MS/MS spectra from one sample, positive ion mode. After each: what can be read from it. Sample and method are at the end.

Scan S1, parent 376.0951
149.070	100	C8H9N2O+
163.060	9	C6H11O5+
179.026	23
181.071	30
182.077	7
198.075	12	C9H12NO4+
210.020	10
211.027	6
228.031	92
229.033	9
Assignment: [M+H]+ of C17H17N3O5S; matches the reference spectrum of O=C(O)c1cnc(CS(=O)c2nc3cc(OC)ccc3[nH]2)c(C)c1OC. Observed at 156 s.

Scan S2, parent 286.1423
115.052	2
135.043	6	C8H7O2+
143.046	2
171.043	2	C11H7O2+
173.059	2	C11H9O2+
201.053	49	C12H9O3+ (C5H11N lost)
202.056	9
286.142	100	C17H20NO3+ (precursor)
Assignment: Putatively Piperine (C17H19NO3, [M+H]+): O=C(C=CC=Cc1ccc2c(c1)OCO2)N1CCCCC1. Observed at 235 s.

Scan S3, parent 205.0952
90.895	6
110.106	6
132.078	15
144.085	12
146.060	27	C9H8NO+ (C2H5NO lost)
147.060	11
159.093	13	C10H11N2+ (CH2O2 lost)
188.070	100	C11H10NO2+ (NH3 lost)
188.187	5
205.099	5	C11H13N2O2+ (precursor)
Assignment: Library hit: Tryptophan; C11H12N2O2; [M+H]+; NC(Cc1c[nH]c2ccccc12)C(=O)O. Could also be O=C(O)CNCc1c[nH]c2ccccc12. Compound class: Organoheterocyclic compounds / Indoles and derivatives. Observed at 76 s.

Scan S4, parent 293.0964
132.064	22	C5H10NO3+
160.059	100	C6H10NO4+
161.062	5
247.093	4	C9H15N2O6+ (CH2O2 lost)
293.097	35	C10H17N2O8+ (precursor)
Assignment: [M+H]+ of EDTA (C10H16N2O8); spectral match. C(=O)(O)CN(CCN(CC(=O)O)CC(=O)O)CC(=O)O. Observed at 18 s.

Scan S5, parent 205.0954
146.058	14	C9H8NO+ (C2H5NO lost)
147.059	4
159.087	4
188.070	100	C11H10NO2+ (NH3 lost)
189.070	5
205.098	15	C11H13N2O2+ (precursor)
Assignment: [M+H]+ of Tryptophan (C11H12N2O2); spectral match. NC(Cc1c[nH]c2ccccc12)C(=O)O Alternative with the same formula: O=C(O)CNCc1c[nH]c2ccccc12. (Indoles and derivatives). Observed at 77 s.

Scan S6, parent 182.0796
119.049	24	C8H7O+ (CH5NO2 lost)
123.045	32	C7H7O2+ (C2H5NO lost)
136.075	100	C8H10NO+ (CH2O2 lost)
137.066	5
147.043	24	C9H7O2+ (H2O + NH3 lost)
165.055	81	C9H9O3+ (NH3 lost)
182.079	71	C9H12NO3+ (precursor)
Assignment: Neutral formula C9H11NO3 ([M+H]+); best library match Tyrosine, SMILES NC(Cc1ccc(O)cc1)C(=O)O. Observed at 21 s.

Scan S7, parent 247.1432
146.066	10
170.060	7	C11H8NO+ (C3H11NO lost)
188.070	100	C11H10NO2+ (C3H9N lost)
189.076	41
Assignment: Composition C14H19N2O2+; not identified further. Observed at 118 s.

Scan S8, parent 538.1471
149.066	15
151.039	10
166.086	47	C9H12NO2+
214.053	16	C9H12NO3S+
343.123	53
360.129	28
390.081	100
391.087	24
393.057	12
538.146	12
Assignment: [M+H]+ of C23H27N3O10S; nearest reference COc1ccc2[nH]c(S(=O)Cc3ncc(COC4OC(C(=O)O)C(O)C(O)C4O)c(OC)c3C)nc2c1, or a close isomer. Observed at 150 s.

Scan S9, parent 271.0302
92.047	4
108.042	9
116.027	5	C3H6N3S+
156.009	100
157.014	11
158.005	6
177.969	4
271.032	38	C9H11N4O2S2+ (precursor)
Assignment: C9H10N4O2S2, seen as [M+H]+. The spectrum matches sulfamethizole, c1cc(S(=O)(=O)Nc2nnc(C)s2)ccc1N (MSI level 2). Belongs to Benzene and substituted derivatives. Observed at 146 s.

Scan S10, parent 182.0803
116.007	3
119.048	18	C8H7O+ (CH5NO2 lost)
123.043	20	C7H7O2+ (C2H5NO lost)
124.049	4
136.074	76
137.079	10
147.043	13	C9H7O2+ (H2O + NH3 lost)
165.053	100	C9H9O3+ (NH3 lost)
182.079	34	C9H12NO3+ (precursor)
Assignment: Tyrosine, C9H11NO3, [M+H]+, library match (level 2). SMILES c1cc(O)ccc1CC(N)C(=O)O. Observed at 22 s.

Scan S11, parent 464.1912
165.998	4	C3H4NO7+
203.068	35	C12H11O3+
204.069	5
239.824	3
288.159	100	C17H22NO3+
289.160	20
290.165	3
319.973	3
330.168	6	C19H24NO4+
464.191	49	C23H30NO9+ (precursor)
Assignment: Ion C23H30NO9+, likely [M+H]+ of C23H29NO9; structure open. Likely class: Organooxygen compounds. Observed at 182 s.
Ranked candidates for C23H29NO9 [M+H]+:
  COc1cc(C=CC=CC(=O)N2CCCCC2)ccc1OC1OC(C(=O)O)C(O)C(O)C1O (in silico): 20%
  none of these: 80%

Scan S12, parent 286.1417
112.075	3	C6H10NO+
115.054	4	C9H7+
135.043	9	C8H7O2+
136.045	2
151.096	2
171.042	5
173.057	5
201.053	62	C12H9O3+ (C5H11N lost)
202.056	10
286.142	100	C17H20NO3+ (precursor)
Assignment: [M+H]+ of Piperine (C17H19NO3); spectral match. O=C(C=CC=Cc1ccc2c(c1)OCO2)N1CCCCC1. Compound class: Alkaloids and derivatives. Observed at 234 s.

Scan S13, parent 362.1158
149.069	14
150.089	14
151.095	5
166.085	4	C9H12NO2+
168.101	13	C9H14NO2+
195.022	4
214.051	6
298.154	17	C17H20N3O2+ (O2S lost)
299.157	4
362.115	100	C17H20N3O4S+ (precursor)
Assignment: C17H19N3O4S, seen as [M+H]+; assigned to Omeprazole sulfone, COc1ccc2nc(S(=O)(=O)Cc3ncc(C)c(OC)c3C)[nH]c2c1. Likely class: Benzimidazoles. Observed at 183 s.
Ranked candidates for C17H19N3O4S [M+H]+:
  Omeprazole sulfone, COc1ccc2nc(S(=O)(=O)Cc3ncc(C)c(OC)c3C)[nH]c2c1: 93%
  none of these: 7%

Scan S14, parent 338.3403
83.085	3	C6H11+
97.099	6	C7H13+
111.116	5	C8H15+
114.090	3	C6H12NO+
123.115	3	C9H15+
149.133	3	C11H17+
303.303	10	C22H39+ (H2O + NH3 lost)
321.315	19	C22H41O+ (NH3 lost)
322.315	6
338.341	100	C22H44NO+ (precursor)
Assignment: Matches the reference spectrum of FA 22:1 amide: C22H43NO, ion [M+H]+. Double-bond position and branching are not determined. Class: fatty acid amide. Observed at 356 s.

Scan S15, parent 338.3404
83.085	8	C6H11+
95.086	6	C7H11+
97.101	7	C7H13+
111.116	7	C8H15+
114.090	4	C6H12NO+
135.116	4	C10H15+
142.120	4
303.302	10	C22H39+ (H2O + NH3 lost)
321.314	22	C22H41O+ (NH3 lost)
338.341	100	C22H44NO+ (precursor)
Assignment: C22H43NO, seen as [M+H]+: FA 22:1 amide. The chain is known only by its carbons and double bonds. Observed at 355 s.

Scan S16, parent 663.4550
327.073	11
383.142	12	C22H24O4P+
439.206	31	C26H32O4P+
495.266	49	C30H40O4P+
551.329	37	C34H48O4P+
552.335	13
607.389	47	C38H56O4P+ (C4H8 lost)
608.395	24
661.481	8
663.455	100	C42H64O4P+ (precursor)
Assignment: Composition C42H64O4P+; not identified further. Likely class: Organic phosphoric acids and derivatives. Observed at 379 s.

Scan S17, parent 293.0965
132.064	24	C5H10NO3+
160.059	100	C6H10NO4+
161.062	7
247.090	4
293.097	44	C10H17N2O8+ (precursor)
Assignment: C10H16N2O8, seen as [M+H]+; assigned to EDTA, O=C(O)CN(CCN(CC(=O)O)CC(=O)O)CC(=O)O. Likely class: Carboxylic acids and derivatives. Observed at 17 s.
Ranked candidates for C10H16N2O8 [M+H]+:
  EDTA, O=C(O)CN(CCN(CC(=O)O)CC(=O)O)CC(=O)O: 94%
  none of these: 6%

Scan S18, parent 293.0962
132.064	26	C5H10NO3+
160.059	100	C6H10NO4+
161.062	7
247.092	4	C9H15N2O6+ (CH2O2 lost)
293.096	37	C10H17N2O8+ (precursor)
Assignment: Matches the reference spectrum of EDTA. Formula C10H16N2O8, ion [M+H]+, structure O=C(O)CN(CCN(CC(=O)O)CC(=O)O)CC(=O)O. Observed at 19 s.

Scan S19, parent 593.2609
308.124	100	C17H19NNaO3+
309.125	17
310.127	3
326.138	16
327.145	4	C20H20N2NaO+
Assignment: Composition C34H38N2NaO6+; not identified further. Observed at 234 s.

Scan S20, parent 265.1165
84.041	18
91.053	10	C7H7+ benzyl/tropylium
101.068	14
129.070	11	C10H9+
130.049	100	C5H8NO3+
136.074	8
147.077	9	C5H11N2O3+
208.025	11
247.111	12
265.117	39	C13H17N2O4+ (precursor)
Assignment: Level 2: Phenylacetylglutamine | C13H16N2O4 | [M+H]+ | O=C(O)C(CCC(N)=O)NC(=O)Cc1ccccc1. Observed at 133 s.

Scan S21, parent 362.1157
149.069	7
150.089	13
151.096	4
166.084	4	C4H12N3O4+
168.100	11	C9H14NO2+
195.020	7
214.052	6
298.155	11	C17H20N3O2+ (O2S lost)
299.160	2
362.116	100	C17H20N3O4S+ (precursor)
Assignment: C17H19N3O4S, [M+H]+: Omeprazole sulfone or an isomer (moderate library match). COc1ccc2[nH]c(S(=O)(=O)Cc3ncc(C)c(OC)c3C)nc2c1. Belongs to Benzimidazoles. Observed at 182 s.

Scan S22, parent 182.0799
118.061	3
119.047	17	C8H7O+ (CH5NO2 lost)
123.041	6
135.091	3
136.073	100
137.080	3
147.045	18	C9H7O2+ (H2O + NH3 lost)
165.053	94	C9H9O3+ (NH3 lost)
166.057	14
182.079	52	C9H12NO3+ (precursor)
Assignment: Neutral formula C9H11NO3 ([M+H]+); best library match Tyrosine, SMILES NC(Cc1ccc(O)cc1)C(=O)O. No standard was run, so an isomer is possible. (Organic acids and derivatives / Carboxylic acids and derivatives). Observed at 22 s.

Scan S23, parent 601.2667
271.141	4	C11H19N4O4+
285.126	5
299.138	100
300.144	30
301.113	3
301.144	9
303.133	29
304.136	8
387.325	3
601.267	10	C33H37N4O7+ (precursor)
Assignment: Ion C33H37N4O7+, likely [M+H]+ of C33H36N4O7; structure open. Likely class: Tetrapyrroles and derivatives. Observed at 217 s.

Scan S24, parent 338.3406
83.085	5	C6H11+
97.100	6	C7H13+
111.115	3	C8H15+
135.116	4	C10H15+
149.131	4	C11H17+
156.138	4	C9H18NO+
303.304	13	C22H39+ (H2O + NH3 lost)
321.312	21	C22H41O+ (NH3 lost)
322.317	6
338.340	100	C22H44NO+ (precursor)
Assignment: C22H43NO, seen as [M+H]+: FA 22:1 amide. The chain is known only by its carbons and double bonds. (fatty acid amide). Observed at 356 s.

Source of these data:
Organism: Homo sapiens
Mass spectrometer: maXis
Study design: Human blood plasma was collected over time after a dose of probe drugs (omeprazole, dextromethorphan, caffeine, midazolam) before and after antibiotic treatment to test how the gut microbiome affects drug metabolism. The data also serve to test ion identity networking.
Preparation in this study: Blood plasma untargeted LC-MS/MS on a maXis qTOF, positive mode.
This injection: time: 120 min after dosing; material: blood plasma; method: LC-MS/MS positive mode maXis; treatment: probe drugs (omeprazole, dextromethorphan, caffeine, midazolam); clinical group: before antibiotics
Dataset: INN - Drug Metabolism Blood
